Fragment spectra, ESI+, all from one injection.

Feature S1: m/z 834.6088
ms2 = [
    (147.1168,41,"C11H15+"),
    (159.1166,45,"C12H15+"),
    (161.1323,39),
    (213.1638,36),
    (231.1740,35),
    (247.1687,59,"C16H23O2+"),
    (261.1842,37),
    (337.2517,44,"C24H33O+"),
    (355.2628,519,"C24H35O2+"),
    (356.2662,140),
    (373.2734,999,"C24H37O3+"),
    (374.2768,274),
    (391.2836,50,"C24H39O4+"),
    (426.3212,63,"C24H44NO5+")
]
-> Ion formula C48H84NO10+; adduct and structure open. Estimated probability 0.95. It comes off at 260 s.

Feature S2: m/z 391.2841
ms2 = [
    (81.0700,143,"C6H9+"),
    (95.0855,134,"C7H11+"),
    (105.0699,157,"C8H9+"),
    (133.1013,165,"C10H13+"),
    (145.1013,157,"C11H13+"),
    (147.1169,173,"C11H15+"),
    (149.0234,409,"C8H5O3+"),
    (159.1168,341,"C12H15+"),
    (161.1324,212,"C12H17+"),
    (213.1640,137,"C16H21+"),
    (337.2520,149,"C24H33O+ (3 H2O lost)"),
    (355.2629,999,"C24H35O2+ (2 H2O lost)"),
    (356.2664,308),
    (373.2735,363,"C24H37O3+ (H2O lost)")
]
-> Ion C24H39O4+, likely [M+H]+ of C24H38O4; structure open. Class: Steroids and steroid derivatives. Estimated probability 0.80. It comes off at 266 s.
Candidates for C24H38O4 [M+H]+, with the chance of each: CC(CCC(=O)O)C1CCC2C3CC(=O)C4CC(O)CCC4(C)C3CCC12C (0.09) | 3beta,7beta-Dihydroxychol-5-en-24-oic Acid, CC(CCC(=O)O)C1CCC2C3C(O)C=C4CC(O)CCC4(C)C3CCC12C (0.05) | other (0.86)

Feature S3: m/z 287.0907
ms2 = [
    (81.0699,19),
    (95.0854,26),
    (107.0492,17,"C7H7O+"),
    (107.0857,15),
    (109.1013,18),
    (119.0493,51,"C8H7O+"),
    (123.0444,22,"C7H7O2+"),
    (147.0443,557,"C9H7O2+"),
    (148.0475,67),
    (165.0544,17,"C9H9O3+"),
    (167.0340,759,"C8H7O4+"),
    (168.0373,71),
    (185.0446,53),
    (287.0908,999,"C16H15O5+ precursor")
]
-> Sakuranetin, C16H14O5, [M+H]+, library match (level 2). SMILES COc1cc(O)c2c(c1)OC(c1ccc(O)cc1)CC2=O No standard was run, so an isomer is possible. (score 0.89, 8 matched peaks). It comes off at 269 s.

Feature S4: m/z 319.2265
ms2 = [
    (81.0700,131,"C6H9+"),
    (109.1013,426,"C8H13+"),
    (123.1169,360,"C9H15+"),
    (133.1014,193,"C10H13+"),
    (147.1170,297,"C11H15+"),
    (151.1119,257,"C10H15O+"),
    (193.1227,217,"C12H17O2+"),
    (199.1485,170,"C15H19+"),
    (255.2104,677,"C19H27+ (CH2O2 + H2O lost)"),
    (256.2135,148),
    (273.2208,999,"C19H29O+ (CH2O2 lost)"),
    (274.2241,233),
    (301.2153,451,"C20H29O2+ (H2O lost)"),
    (319.2259,425,"C20H31O3+ precursor")
]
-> Ion formula C20H31O3+; adduct and structure open. Estimated probability 1.00. It comes off at 269 s.

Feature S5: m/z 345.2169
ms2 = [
    (146.0602,230,"C9H8NO+"),
    (147.0552,293,"C8H7N2O+"),
    (161.0712,66,"C9H9N2O+"),
    (172.0394,55,"C10H6NO2+"),
    (205.0610,83,"C10H9N2O3+"),
    (206.0687,148,"C10H10N2O3+•"),
    (207.0761,83,"C10H11N2O3+"),
    (216.0654,45,"C12H10NO3+"),
    (219.0765,170,"C11H11N2O3+"),
    (228.0716,61),
    (284.2002,304,"C19H26NO+ (CH3NO2 lost)"),
    (285.1956,999,"C18H25N2O+ (C2H4O2 lost)"),
    (286.1987,208),
    (345.2171,972,"C20H29N2O3+ precursor")
]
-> Ion C20H29N2O3+, likely [M+H]+ of C20H28N2O3; structure open. Estimated probability 0.85. It comes off at 269 s.

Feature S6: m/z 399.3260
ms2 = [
    (81.0700,881,"C6H9+"),
    (93.0710,392,"C7H9+"),
    (95.0855,636,"C7H11+"),
    (107.0855,537,"C8H11+"),
    (109.1014,674,"C8H13+"),
    (121.1014,516,"C9H13+"),
    (126.0221,452),
    (133.1014,479,"C10H13+"),
    (135.1171,434,"C10H15+"),
    (147.1170,456,"C11H15+"),
    (159.1168,571,"C12H15+"),
    (161.1326,491,"C12H17+"),
    (381.3167,421,"C27H41O+ (H2O lost)"),
    (399.3257,999,"C27H43O2+ precursor")
]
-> Ion formula probably C27H43O2+. Estimated probability 0.80. It comes off at 271 s.

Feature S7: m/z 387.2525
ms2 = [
    (81.0700,136,"C6H9+"),
    (95.0855,283,"C7H11+"),
    (97.0648,208,"C6H9O+"),
    (109.1012,211,"C8H13+"),
    (155.0856,251,"C12H11+"),
    (173.0962,219,"C12H13O+"),
    (183.1170,180,"C14H15+"),
    (197.1327,134,"C15H17+"),
    (311.1996,384,"C21H27O2+ (C3H8O2 lost)"),
    (323.2363,129,"C23H31O+ (CH2O2 + H2O lost)"),
    (351.2315,157,"C24H31O2+ (2 H2O lost)"),
    (369.2423,999,"C24H33O3+ (H2O lost)"),
    (370.2457,325),
    (387.2524,249,"C24H35O4+ precursor")
]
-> Ion formula C24H35O4+; adduct and structure open. Estimated probability 1.00. It comes off at 272 s.
Candidates, with the chance of each: 12alpha-hydroxy-3-oxochola-4,6-dien-24-oate, CC(CCC(=O)O)C1CCC2C3C=CC4=CC(=O)CCC4(C)C3CC(O)C12C as [M+H]+ (0.30) | 7alpha,12alpha-dihydroxy-3-oxochol-4-en-24-oate, CC(CCC(=O)O)C1CCC2C3C(O)CC4=CC(=O)CCC4(C)C3CC(O)C12C as [M+H-H2O]+ (0.05) | other (0.65)

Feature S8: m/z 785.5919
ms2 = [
    (81.0700,318,"C6H9+"),
    (95.0855,59,"C7H11+"),
    (135.1170,164,"C10H15+"),
    (147.1169,72,"C11H15+"),
    (149.1325,68,"C11H17+"),
    (161.1324,240,"C12H17+"),
    (175.1483,95,"C13H19+"),
    (189.1640,70,"C14H21+"),
    (215.1794,62,"C16H23+"),
    (221.1536,118,"C14H21O2+"),
    (275.1999,76,"C18H27O2+"),
    (339.2682,74,"C24H35O+"),
    (357.2787,999,"C24H37O2+"),
    (358.2820,286)
]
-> Ion formula C48H81O8+; adduct and structure open. Class: Steroids and steroid derivatives. Estimated probability 1.00. It comes off at 273 s.
Candidates for C24H40O4 [2M+H]+, with the chance of each: Hyodeoxycholic acid, CC(CCC(=O)O)C1CCC2C3CC(O)C4CC(O)CCC4(C)C3CCC12C (0.30) | ChenoDeoxyCholic acid, CC(CCC(=O)O)C1CCC2C3C(O)CC4CC(O)CCC4(C)C3CCC12C (0.12) | CC(CCC(=O)O)C1CCC2C3CCC4CC(O)CCC4(C)C3C(O)CC12C (0.04) | other (0.54)

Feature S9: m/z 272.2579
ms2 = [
    (56.0500,96,"C3H6N+"),
    (57.0704,47,"C4H9+"),
    (67.0545,70,"C5H7+"),
    (69.0702,78,"C5H9+"),
    (81.0700,90,"C6H9+"),
    (83.0856,68,"C6H11+"),
    (93.0699,59,"C7H9+"),
    (95.0855,103,"C7H11+"),
    (109.1013,52,"C8H13+"),
    (224.2373,172,"C15H30N+ (CH4O2 lost)"),
    (236.2370,111,"C16H30N+ (2 H2O lost)"),
    (254.2226,52),
    (254.2476,999,"C16H32NO+ (H2O lost)"),
    (255.2509,208)
]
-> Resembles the [M+H]+ spectrum of SPB 17:1;O2 (m/z 286.2741); the precursor differs by -CH2. Likely C16H33NO2, observed as [M+H]+. Most simply one CH2 fewer (demethylated form or lower homolog), position undetermined. The scaffold is a hypothesis. It comes off at 275 s.

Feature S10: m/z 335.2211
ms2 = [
    (81.0700,520,"C6H9+"),
    (95.0856,523,"C7H11+"),
    (107.0856,464,"C8H11+"),
    (109.1014,533,"C8H13+"),
    (121.1013,579,"C9H13+"),
    (133.1014,450,"C10H13+"),
    (145.1014,668,"C11H13+"),
    (147.1170,826,"C11H15+"),
    (163.1117,873,"C11H15O+"),
    (253.1947,638,"C19H25+ (CH6O4 lost)"),
    (271.2051,999,"C19H27O+ (CH2O2 + H2O lost)"),
    (289.2156,865,"C19H29O2+ (CH2O2 lost)"),
    (299.2050,439),
    (317.2106,637,"C20H29O3+ (H2O lost)")
]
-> Ion C20H31O4+, likely [M+H]+ of C20H30O4; structure open. Estimated probability 0.95. It comes off at 276 s.
Candidates for C20H30O4 [M+H]+, with the chance of each: C=CC1(C)CC(O)C2(CCC3C(C)(C(=O)O)CCCC3(C)C2=O)C1 (0.13) | CC1(C(=O)O)CCCC2(C)C3CCC4CC3(CCC12)CC4C(=O)O (0.06) | CC(C)C1=CC23CCC4C(C)(C(=O)O)CCCC4(C)C2CC1OO3 (0.05) | CC1C(=O)C23CCC4C(C)(C(=O)O)CCCC4(C)C2(O)CCC1C3 (0.04) | Agathic acid, C=C1CCC2C(C)(C(=O)O)CCCC2(C)C1CCC(C)=CC(=O)O (0.03) | other (0.69)

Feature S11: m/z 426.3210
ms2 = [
    (81.0701,195,"C6H9+"),
    (95.0856,194,"C7H11+"),
    (107.0858,180,"C8H11+"),
    (109.1014,200),
    (121.1014,146,"C9H13+"),
    (133.1016,162,"C10H13+"),
    (147.1190,192),
    (149.0962,525),
    (159.1169,199,"C12H15+"),
    (161.1326,183,"C12H17+"),
    (355.2633,999,"C24H35O2+ (H9NO3 lost)"),
    (356.2669,308),
    (373.2737,875,"C24H37O3+ (2 H2O + NH3 lost)"),
    (374.2772,289)
]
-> [M+NH4]+ of C24H40O5. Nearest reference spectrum cholic acid, OC(=O)CCC(C)C1CCC2C3C(O)CC4CC(O)CCC4(C)C3CC(O)C12C; the fit is partial, so an isomer is as likely. It comes off at 278 s.

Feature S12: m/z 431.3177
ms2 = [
    (81.0701,188,"C6H9+"),
    (95.0855,191,"C7H11+"),
    (107.0856,134,"C8H11+"),
    (109.1013,182,"C8H13+"),
    (133.0650,999,"C9H9O+"),
    (133.1031,131),
    (145.1014,176,"C11H13+"),
    (159.1168,249,"C12H15+"),
    (173.0963,146,"C12H13O+"),
    (355.2631,332,"C24H35O2+ (C3H8O2 lost)"),
    (373.2738,404,"C24H37O3+ (C3H6O lost)"),
    (395.2947,303,"C27H39O2+ (2 H2O lost)"),
    (413.3053,572,"C27H41O3+ (H2O lost)"),
    (414.3088,235)
]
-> Ion formula C27H43O4+; adduct and structure open. Estimated probability 0.99. It comes off at 279 s.

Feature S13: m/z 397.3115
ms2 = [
    (81.0700,818,"C6H9+"),
    (95.0855,508,"C7H11+"),
    (105.0700,400,"C8H9+"),
    (107.0856,365,"C8H11+"),
    (109.1013,370,"C8H13+"),
    (119.0858,273,"C9H11+"),
    (131.0858,265,"C10H11+"),
    (133.1014,406,"C10H13+"),
    (145.1014,670,"C11H13+"),
    (147.1170,448,"C11H15+"),
    (159.1169,885,"C12H15+"),
    (161.1326,351,"C12H17+"),
    (173.1327,274,"C13H17+"),
    (397.3107,999,"C27H41O2+ precursor")
]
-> Ion formula C27H41O2+; adduct and structure open. Estimated probability 1.00. It comes off at 281 s.

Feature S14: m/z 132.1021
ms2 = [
    (62.9294,20),
    (69.0702,52,"C5H9+ (CH5NO2 lost)"),
    (86.0965,999,"C5H12N+ (CH2O2 lost)"),
    (87.0998,68),
    (88.0043,122),
    (88.0231,44),
    (89.0020,65),
    (97.0096,108),
    (98.0073,56),
    (115.9643,32),
    (121.9663,26),
    (122.0194,35),
    (132.1022,21,"C6H14NO2+ precursor")
]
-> Ion C6H14NO2+, likely [M+H]+ of C6H13NO2; structure open. Class: Carboxylic acids and derivatives. Estimated probability 0.99. It comes off at 283 s.
Candidates for C6H13NO2 [M+H]+, with the chance of each: Leucine, CC(C)CC(N)C(=O)O (0.13) | Isoleucine, CCC(C)C(N)C(=O)O (0.06) | Norleucine, CCCCC(N)C(=O)O (0.04) | other (0.77)

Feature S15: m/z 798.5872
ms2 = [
    (145.1013,146,"C11H13+"),
    (149.1325,63,"C11H17+"),
    (215.1794,50,"C16H23+"),
    (309.2568,649,"C23H33+"),
    (310.2601,167),
    (319.2413,48,"C24H31+"),
    (337.2520,174,"C24H33O+"),
    (338.2552,48),
    (355.2630,559,"C24H35O2+"),
    (356.2664,149),
    (373.2737,793,"C24H37O3+"),
    (374.2770,219),
    (391.2842,999,"C24H39O4+"),
    (392.2875,273)
]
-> Ion formula C48H80NO8+; adduct and structure open. Another ion of the same compound would help confirm this. Estimated probability 0.95. It comes off at 288 s.

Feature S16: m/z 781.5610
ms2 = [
    (145.1013,364,"C11H13+"),
    (149.1325,150,"C11H17+"),
    (199.1482,70,"C15H19+"),
    (201.1640,72,"C15H21+"),
    (215.1793,99,"C16H23+"),
    (309.2568,999,"C23H33+"),
    (310.2601,243),
    (319.2414,77,"C24H31+"),
    (337.2520,255,"C24H33O+"),
    (355.2630,747,"C24H35O2+"),
    (356.2663,196),
    (373.2736,842,"C24H37O3+"),
    (374.2770,226),
    (391.2842,277,"C24H39O4+")
]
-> Ion formula C48H77O8+; adduct and structure open. Estimated probability 1.00. It comes off at 288 s.

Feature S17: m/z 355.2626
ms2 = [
    (81.0699,189,"C6H9+"),
    (95.0854,175,"C7H11+"),
    (107.0854,185,"C8H11+"),
    (109.1012,165,"C8H13+"),
    (135.1169,178,"C10H15+"),
    (145.1012,750,"C11H13+"),
    (147.1168,204,"C11H15+"),
    (149.1324,355,"C11H17+"),
    (159.1166,161,"C12H15+"),
    (161.1323,196,"C12H17+"),
    (309.2566,999,"C23H33+ (CH2O2 lost)"),
    (310.2599,300),
    (337.2518,176,"C24H33O+ (H2O lost)"),
    (355.2628,871,"C24H35O2+ precursor")
]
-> Ion formula C24H35O2+; adduct and structure open. May be an in-source fragment. Estimated probability 1.00. It comes off at 291 s.

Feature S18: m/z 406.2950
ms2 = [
    (145.1012,142,"C11H13+"),
    (147.1168,325,"C11H15+"),
    (307.2408,82,"C23H31+ (CH9NO4 lost)"),
    (309.2564,72,"C23H33+ (CH7NO4 lost)"),
    (325.2518,687,"C23H33O+ (CH7NO3 lost)"),
    (326.2551,206),
    (335.2359,90,"C24H31O+ (H9NO3 lost)"),
    (353.2470,225,"C24H33O2+ (2 H2O + NH3 lost)"),
    (355.2626,102),
    (371.2577,999,"C24H35O3+ (H2O + NH3 lost)"),
    (372.2611,317),
    (373.2710,92),
    (389.2681,193,"C24H37O4+ (NH3 lost)"),
    (390.2716,69)
]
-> Ion C24H40NO4+, likely [M+NH4]+ of C24H36O4; structure open. Estimated probability 0.98. It comes off at 292 s.
Candidates for C24H36O4 [M+NH4]+, with the chance of each: 3,12-Diketocholanic acid, CC(CCC(=O)O)C1CCC2C3CCC4CC(=O)CCC4(C)C3CC(=O)C12C (0.45) | 3,7-Diketocholanic acid, CC(CCC(=O)O)C1CCC2C3C(=O)CC4CC(=O)CCC4(C)C3CCC12C (0.07) | other (0.48)

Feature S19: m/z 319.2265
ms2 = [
    (81.0700,999,"C6H9+"),
    (93.0698,605,"C7H9+"),
    (95.0854,905,"C7H11+"),
    (105.0698,551,"C8H9+"),
    (107.0855,795,"C8H11+"),
    (109.1012,692,"C8H13+"),
    (121.1012,789,"C9H13+"),
    (123.1169,797,"C9H15+"),
    (133.1012,607,"C10H13+"),
    (139.1119,686,"C9H15O+"),
    (147.1168,586,"C11H15+"),
    (149.0961,682,"C10H13O+"),
    (273.2207,807,"C19H29O+ (CH2O2 lost)"),
    (301.2155,589,"C20H29O2+ (H2O lost)")
]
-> Ion formula C20H31O3+; adduct and structure open. Class: Prenol lipids. Estimated probability 1.00. It comes off at 298 s.
Candidates, with the chance of each: C=C1CCC2C(C)(C(=O)O)CCCC2(C)C1CCC(=CCO)CO as [M+H-H2O]+ (0.10) | Steviol, C=C1CC23CCC4C(C)(C(=O)O)CCCC4(C)C2CCC1(O)C3 as [M+H]+ (0.05) | CC1(C2CO2)C=C2CCC3C(C)(C(=O)O)CCCC3(C)C2CC1 as [M+H]+ (0.03) | Isosteviol, CC12CCC3C(CCC4C(C)(C(=O)O)CCCC34C)(CC1=O)C2 as [M+H]+ (0.03) | other (0.79)

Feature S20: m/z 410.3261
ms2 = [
    (81.0700,81,"C6H9+"),
    (95.0854,76,"C7H11+"),
    (135.1169,99,"C10H15+"),
    (149.1325,73,"C11H17+"),
    (161.1323,74,"C12H17+"),
    (175.1482,72,"C13H19+"),
    (195.1381,78,"C12H19O2+"),
    (215.1793,110,"C16H23+"),
    (221.1534,71,"C14H21O2+"),
    (247.1687,68),
    (321.2568,64,"C24H33+ (H11NO4 lost)"),
    (339.2679,133,"C24H35O+ (H9NO3 lost)"),
    (357.2785,999,"C24H37O2+ (2 H2O + NH3 lost)"),
    (358.2818,310)
]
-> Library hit: Deoxycholic acid; C24H40O4; [M+NH4]+; CC(CCC(=O)O)C1CCC2C3CCC4CC(O)CCC4(C)C3CC(O)C12C. The isomer ChenoDeoxyCholic acid (CC(CCC(=O)O)C1CCC2C3C(O)CC4CC(O)CCC4(C)C3CCC12C) fits about as well. It comes off at 300 s.

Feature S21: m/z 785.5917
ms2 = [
    (81.0699,68,"C6H9+"),
    (95.0854,58,"C7H11+"),
    (135.1168,87,"C10H15+"),
    (149.1324,67,"C11H17+"),
    (161.1322,69,"C12H17+"),
    (175.1480,66,"C13H19+"),
    (195.1380,75,"C12H19O2+"),
    (215.1792,103,"C16H23+"),
    (221.1533,71,"C14H21O2+"),
    (243.2102,58,"C18H27+"),
    (321.2567,59,"C24H33+"),
    (339.2678,137,"C24H35O+"),
    (357.2783,999,"C24H37O2+"),
    (358.2816,291)
]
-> Ion formula C48H81O8+; adduct and structure open. Estimated probability 1.00. It comes off at 300 s.
Candidates for C24H40O4 [2M+H]+, with the chance of each: ChenoDeoxyCholic acid, CC(CCC(=O)O)C1CCC2C3C(O)CC4CC(O)CCC4(C)C3CCC12C (0.25) | Deoxycholic acid, CC(CCC(=O)O)C1CCC2C3CCC4CC(O)CCC4(C)C3CC(O)C12C (0.17) | Hyodeoxycholic acid, CC(CCC(=O)O)C1CCC2C3CC(O)C4CC(O)CCC4(C)C3CCC12C (0.13) | 1beta,3alpha-Dihydroxy-5beta-cholan-24-oic Acid, CC(CCC(=O)O)C1CCC2C3CCC4CC(O)CC(O)C4(C)C3CCC12C (0.08) | CC(CCC(=O)O)C1CCC2C3CCC4CC(O)CCC4(C)C3C(O)CC12C (0.08) | other (0.29)

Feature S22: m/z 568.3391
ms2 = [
    (60.0812,39),
    (86.0964,161,"C5H12N+"),
    (104.1069,335,"C5H14NO+"),
    (124.9999,68,"C2H6O4P+"),
    (184.0734,999,"C5H15NO4P+"),
    (185.0769,59),
    (568.3395,21,"C30H51NO7P+ precursor")
]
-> Level 3: LPC 22:6 | C30H50NO7P | [M+H]+. The chain is known only by its carbons and double bonds. It comes off at 305 s.

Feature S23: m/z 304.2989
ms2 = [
    (58.0656,212,"C3H8N+"),
    (91.0541,640,"C7H7+"),
    (92.0575,54),
    (212.2373,312,"C14H30N+ (C7H8 lost)"),
    (213.2407,58),
    (304.2990,999,"C21H38N+ precursor")
]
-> [M]+ of C21H38N: Benzododecinium, CCCCCCCCCCCC[N+](C)(C)Cc1ccccc1, or an isomer much like it. Estimated probability 0.97. It comes off at 306 s.
Candidates for C21H38N [M]+, with the chance of each: Benzododecinium, CCCCCCCCCCCC[N+](C)(C)Cc1ccccc1 (0.97) | other (0.03)

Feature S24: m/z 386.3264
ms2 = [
    (57.0703,29),
    (60.0812,96,"C3H10N+"),
    (71.0858,32),
    (81.0700,29),
    (84.0809,41,"C5H10N+"),
    (85.0285,999,"C4H5O2+"),
    (86.0318,49),
    (95.0855,32),
    (109.1012,23),
    (126.0222,25),
    (144.1021,29),
    (149.0962,27),
    (327.2525,69,"C19H35O4+ (C3H9N lost)"),
    (386.3264,382,"C22H44NO4+ precursor")
]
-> acylcarnitine; CAR 15:0; C22H43NO4; [M+H]+. The spectrum gives chain length, not branching or attachment site. It comes off at 307 s.

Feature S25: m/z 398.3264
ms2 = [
    (60.0812,122,"C3H10N+"),
    (81.0700,127,"C6H9+"),
    (85.0284,999,"C4H5O2+"),
    (95.0854,147,"C7H11+"),
    (107.0855,91,"C8H11+"),
    (109.1012,114,"C8H13+"),
    (121.1012,99,"C9H13+"),
    (135.1169,122,"C10H15+"),
    (147.1169,104,"C11H15+"),
    (149.1325,85,"C11H17+"),
    (161.1324,117,"C12H17+"),
    (175.1482,88,"C13H19+"),
    (215.1794,95,"C16H23+"),
    (398.3263,309,"C23H44NO4+ precursor")
]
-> Fragments are those of a acylcarnitine. Mass fits CAR 16:1, C23H43NO4, as [M+H]+. It comes off at 308 s.

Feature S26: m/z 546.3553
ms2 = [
    (60.0812,24),
    (86.0964,113,"C5H12N+"),
    (104.1069,129,"C5H14NO+"),
    (124.9999,44,"C2H6O4P+"),
    (184.0734,999,"C5H15NO4P+"),
    (185.0769,56)
]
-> Fragments are those of a lysophosphatidylcholine. Mass fits LPC 20:3, C28H52NO7P, as [M+H]+. Double-bond position and branching are not determined. It comes off at 310 s.

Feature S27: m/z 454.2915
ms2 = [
    (57.0703,121,"C4H9+"),
    (62.0604,264,"C2H8NO+"),
    (71.0857,114,"C5H11+"),
    (81.0699,116,"C6H9+"),
    (83.0856,65,"C6H11+"),
    (85.1012,75,"C6H13+"),
    (95.0855,155,"C7H11+"),
    (109.1012,98,"C8H13+"),
    (155.0105,95,"C3H8O5P+"),
    (282.2784,255,"C18H36NO+"),
    (313.2727,999,"C19H37O3+"),
    (314.2760,225),
    (383.3306,96),
    (401.3418,62)
]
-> Lipid: LPE 16:0 (C21H44NO7P, [M+H]+). The spectrum gives chain length, not branching or attachment site. It comes off at 310 s.

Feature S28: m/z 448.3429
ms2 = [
    (60.0812,279,"C3H10N+"),
    (67.0546,135,"C5H7+"),
    (69.0702,177,"C5H9+"),
    (79.0544,72,"C6H7+"),
    (81.0700,291,"C6H9+"),
    (85.0285,999,"C4H5O2+"),
    (93.0699,133,"C7H9+"),
    (95.0855,234,"C7H11+"),
    (107.0856,98,"C8H11+"),
    (109.1012,132,"C8H13+"),
    (121.1013,90,"C9H13+"),
    (123.1170,65,"C9H15+"),
    (144.1022,62,"C7H14NO2+"),
    (448.3422,630,"C27H46NO4+ precursor")
]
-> [M+H]+ of CAR 20:4, C27H45NO4; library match, given at the level the spectrum supports. It comes off at 311 s.

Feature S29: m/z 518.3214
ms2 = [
    (86.0964,170,"C5H12N+"),
    (104.1069,999,"C5H14NO+"),
    (105.1102,52),
    (146.9818,155,"C2H5NaO4P+"),
    (184.0734,123),
    (313.2726,57,"C19H37O3+"),
    (459.2482,243,"C21H41NaO7P+ (C3H9N lost)"),
    (460.2516,64),
    (518.3220,69,"C24H50NNaO7P+ precursor")
]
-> LPC 16:0, C24H50NO7P, [M+Na]+ (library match). Branching and the place of the chain on the backbone are not determined. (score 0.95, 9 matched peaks). It comes off at 311 s.

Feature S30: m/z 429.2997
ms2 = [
    (81.0700,152,"C6H9+"),
    (95.0855,198,"C7H11+"),
    (109.1012,171,"C8H13+"),
    (155.0855,278,"C12H11+"),
    (165.0911,153,"C10H13O2+"),
    (173.0961,266,"C12H13O+"),
    (183.1169,235,"C14H15+"),
    (209.1325,176,"C16H17+"),
    (210.1399,157,"C16H18+•"),
    (353.2469,399,"C24H33O2+ (C3H8O2 lost)"),
    (393.2784,250,"C27H37O2+ (2 H2O lost)"),
    (411.2888,999,"C27H39O3+ (H2O lost)"),
    (412.2924,356),
    (429.2999,421,"C27H41O4+ precursor")
]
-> Ion formula C27H41O4+; adduct and structure open. Estimated probability 1.00. It comes off at 311 s.

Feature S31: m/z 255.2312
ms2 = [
    (57.0703,991,"C4H9+"),
    (69.0702,948,"C5H9+"),
    (71.0858,806,"C5H11+"),
    (81.0700,741,"C6H9+"),
    (83.0856,999,"C6H11+"),
    (85.1012,437,"C6H13+"),
    (95.0855,675,"C7H11+"),
    (97.1012,779,"C7H13+"),
    (107.0855,501,"C8H11+"),
    (109.1012,418,"C8H13+"),
    (121.1013,652,"C9H13+"),
    (135.1170,705,"C10H15+"),
    (149.1325,636),
    (219.2106,804,"C16H27+ (2 H2O lost)")
]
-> Ion formula C16H31O2+; adduct and structure open. Estimated probability 1.00. It comes off at 312 s.

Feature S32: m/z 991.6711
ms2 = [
    (60.0811,43,"C3H10N+"),
    (86.0964,156,"C5H12N+"),
    (104.1068,999,"C5H14NO+"),
    (105.1101,49),
    (124.9998,43,"C2H6O4P+"),
    (184.0733,918,"C5H15NO4P+"),
    (185.0768,48),
    (478.3292,44),
    (496.3397,212),
    (497.3430,59)
]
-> Ion formula C48H101N2O14P2+; adduct and structure open. Class: Glycerophospholipids. Estimated probability 0.98. It comes off at 312 s.

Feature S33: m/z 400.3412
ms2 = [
    (60.0812,114,"C3H10N+"),
    (81.0700,32),
    (85.0285,999,"C4H5O2+"),
    (86.0317,48),
    (95.0855,40),
    (109.1013,27),
    (144.1019,24),
    (341.2685,42,"C20H37O4+ (C3H9N lost)"),
    (400.3419,348,"C23H46NO4+ precursor")
]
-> Ion formula C23H46NO4+; adduct and structure open. Estimated probability 1.00. It comes off at 314 s.

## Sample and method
Species: Mus musculus
Mass spectrometer: Q-Exactive
Preparation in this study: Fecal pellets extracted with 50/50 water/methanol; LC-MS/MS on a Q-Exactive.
Sample: treatment: room air control; genotype: LDLR knockout; cage: 12; dose: 4 weeks; time: collection 3; material: feces; extract: 50/50 water/methanol; medium: high-fat diet; setting: On counter; latitude and longitude as deposited: 32.84 N, 117.26 W
Study: Mouse Fecal Metabolites
Repository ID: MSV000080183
